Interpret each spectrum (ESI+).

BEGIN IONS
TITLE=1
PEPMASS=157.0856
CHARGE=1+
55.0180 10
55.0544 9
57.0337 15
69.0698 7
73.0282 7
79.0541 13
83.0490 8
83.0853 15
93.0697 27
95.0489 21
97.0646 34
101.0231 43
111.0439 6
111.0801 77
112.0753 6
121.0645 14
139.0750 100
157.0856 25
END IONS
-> Ion C8H13O3+, likely [M+H]+ of C8H12O3; structure open. Retention time: 57 s.
Peak assignments: 157.0856: precursor; 139.0750: C8H11O2+ (loss of H2O); 121.0645: C8H9O+ (loss of 2 H2O); 111.0801: C7H11O+ (loss of CH2O2); 111.0439: C6H7O2+ (loss of C2H6O); 101.0231: C4H5O3+ (loss of C4H8); 97.0646: C6H9O+ (loss of C2H4O2); 95.0489: C6H7O+ (loss of C2H6O2); 93.0697: C7H9+ (loss of CH2O2 + H2O); 83.0853: C6H11+ (loss of C2H2O3); 83.0490: C5H7O+ (loss of C3H6O2); 79.0541: C6H7+ (loss of C2H6O3); 73.0282: C3H5O2+ (loss of C5H8O); 69.0698: C5H9+ (loss of C3H4O3); 57.0337: C3H5O+ (loss of C5H8O2); 55.0544: C4H7+ (loss of C4H6O3); 55.0180: C3H3O+ (loss of C5H10O2)

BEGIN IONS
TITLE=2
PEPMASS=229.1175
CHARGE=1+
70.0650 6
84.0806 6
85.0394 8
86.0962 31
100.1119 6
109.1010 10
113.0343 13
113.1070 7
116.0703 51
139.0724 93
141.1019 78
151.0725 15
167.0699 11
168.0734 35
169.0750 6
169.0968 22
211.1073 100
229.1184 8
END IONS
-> Ion C10H17N2O4+, likely [M+H]+ of C10H16N2O4; structure open. Likely class: Carboxylic acids and derivatives. Retention time: 59 s.
Peak assignments: 229.1184: precursor; 211.1073: C10H15N2O3+ (loss of H2O); 169.0968: C8H13N2O2+ (loss of C2H4O2); 167.0699: C9H11O3+ (loss of CH6N2O); 141.1019: C7H13N2O+ (loss of C3H4O3); 116.0703: C5H10NO2+ (loss of C5H7NO2); 113.1070: C6H13N2+ (loss of C4H4O4); 113.0343: C4H5N2O2+ (loss of C6H12O2); 109.1010: C8H13+ (loss of C2H4N2O4); 100.1119: C6H14N+ (loss of C4H3NO4); 86.0962: C5H12N+ (loss of C5H5NO4); 85.0394: C3H5N2O+ (loss of C7H12O3); 84.0806: C5H10N+ (loss of C5H7NO4); 70.0650: C4H8N+ (loss of C6H9NO4)
Structure candidates for C10H16N2O4 [M+H]+, most likely first: 0.23 CC(C)CC1NC(=O)C(CC(=O)O)NC1=O; 0.77 other

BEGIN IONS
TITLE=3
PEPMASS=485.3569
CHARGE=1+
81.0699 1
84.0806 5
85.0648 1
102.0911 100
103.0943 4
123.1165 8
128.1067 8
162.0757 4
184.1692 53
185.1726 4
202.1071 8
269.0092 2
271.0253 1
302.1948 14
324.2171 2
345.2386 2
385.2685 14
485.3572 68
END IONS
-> Ion C26H49N2O6+, likely [M+H]+ of C26H48N2O6; structure open. Retention time: 58 s.
Peak assignments: 485.3572: precursor; 385.2685: C20H37N2O5+ (loss of C6H12O); 302.1948: C15H28NO5+ (loss of C11H21NO); 202.1071: C9H16NO4+; 184.1692: C11H22NO+; 128.1067: C7H14NO+; 123.1165: C9H15+; 102.0911: C5H12NO+; 84.0806: C5H10N+
Structure candidates for C26H48N2O6 [M+H]+, most likely first: 0.49 CC1(C)CC(OC(=O)CCC(=O)OC2CC(C)(C)N(CCO)C(C)(C)C2)CC(C)(C)N1CCO; 0.05 CCON1C(C)(C)CC(OC(=O)CCC(=O)OC2CC(C)(C)N(OCC)C(C)(C)C2)CC1(C)C; 0.46 other

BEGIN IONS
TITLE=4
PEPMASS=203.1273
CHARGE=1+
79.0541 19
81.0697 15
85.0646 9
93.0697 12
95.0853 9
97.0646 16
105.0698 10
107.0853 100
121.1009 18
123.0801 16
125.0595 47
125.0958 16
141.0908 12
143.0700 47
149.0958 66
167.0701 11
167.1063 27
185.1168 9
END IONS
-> Composition C10H19O4+; not identified further. Retention time: 58 s.
Peak assignments: 185.1168: C10H17O3+ (loss of H2O); 167.1063: C10H15O2+ (loss of 2 H2O); 149.0958: C10H13O+ (loss of 3 H2O); 143.0700: C7H11O3+ (loss of C3H8O); 141.0908: C8H13O2+ (loss of C2H6O2); 125.0958: C8H13O+ (loss of C2H6O3); 125.0595: C7H9O2+ (loss of C3H10O2); 123.0801: C8H11O+ (loss of C2H8O3); 121.1009: C9H13+ (loss of CH6O4); 107.0853: C8H11+ (loss of C2H8O4); 105.0698: C8H9+ (loss of C2H10O4); 97.0646: C6H9O+ (loss of C4H10O3); 95.0853: C7H11+ (loss of C3H8O4); 93.0697: C7H9+ (loss of C3H10O4); 85.0646: C5H9O+ (loss of C5H10O3); 81.0697: C6H9+ (loss of C4H10O4); 79.0541: C6H7+ (loss of C4H12O4)

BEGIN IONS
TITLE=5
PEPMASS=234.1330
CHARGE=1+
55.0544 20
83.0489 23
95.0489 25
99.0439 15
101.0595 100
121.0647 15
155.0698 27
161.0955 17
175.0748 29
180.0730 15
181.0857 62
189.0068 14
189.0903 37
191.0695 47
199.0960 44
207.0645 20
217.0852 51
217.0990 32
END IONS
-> Ion C10H20NO5+, likely [M+NH4]+ of C10H16O5; structure open. Retention time: 55 s.
Peak assignments: 199.0960: C10H15O4+ (loss of H2O + NH3); 181.0857: C10H13O3+ (loss of 2 H2O + NH3); 155.0698: C8H11O3+ (loss of C2H9NO2); 121.0647: C8H9O+ (loss of C2H11NO4); 101.0595: C5H9O2+ (loss of C5H11NO3); 99.0439: C5H7O2+ (loss of C5H13NO3); 95.0489: C6H7O+ (loss of C4H13NO4); 83.0489: C5H7O+ (loss of C5H13NO4); 55.0544: C4H7+ (loss of C6H13NO5)

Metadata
Source: Alternaria
Mass spectrometer: Q Exactive
This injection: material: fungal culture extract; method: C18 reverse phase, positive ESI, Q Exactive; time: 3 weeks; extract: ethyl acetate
Title: Chemical and Genetic Fungal Diversity
Accession: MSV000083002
